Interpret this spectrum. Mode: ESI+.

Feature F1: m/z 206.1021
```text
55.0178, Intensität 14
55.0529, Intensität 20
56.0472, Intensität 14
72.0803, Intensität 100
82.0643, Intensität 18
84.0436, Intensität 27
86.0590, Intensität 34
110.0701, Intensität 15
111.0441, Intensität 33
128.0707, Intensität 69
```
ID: Ion formula C8H16NO5+; adduct and structure open. Confidence 0.98. RT = 85 s.
Ranked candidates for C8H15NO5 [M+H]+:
  2-(Acetylamino)-2,6-Dideoxy-Alpha-Galactopyranose, CC(=O)NC1C(O)OC(C)C(O)C1O (0.25)
  1-Deoxy-N-acetylglucosamine, CC(=O)NC1COC(CO)C(O)C1O (0.18)
  4-acetamido-4,6-dideoxy-galactose, CC(=O)NC1C(C)OC(O)C(O)C1O (0.07)
  CC(=O)NC(C(O)C=O)C(O)C(C)O (0.04)
  none of these (0.46)

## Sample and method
Sample origin: Pseudomonas aeruginosa
Mass spectrometer: timsTOF Pro
Preparation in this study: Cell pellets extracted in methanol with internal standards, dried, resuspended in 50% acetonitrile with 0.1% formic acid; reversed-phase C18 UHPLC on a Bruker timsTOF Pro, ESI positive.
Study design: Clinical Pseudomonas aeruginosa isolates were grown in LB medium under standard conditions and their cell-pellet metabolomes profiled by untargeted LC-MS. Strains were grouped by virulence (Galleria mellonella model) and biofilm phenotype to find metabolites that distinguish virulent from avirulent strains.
Strain: isolate F2224
Time: grown to OD600 about 2
Extract: methanol
Material: bacterial cell pellet
Method: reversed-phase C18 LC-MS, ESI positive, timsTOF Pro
Medium: LB medium
Data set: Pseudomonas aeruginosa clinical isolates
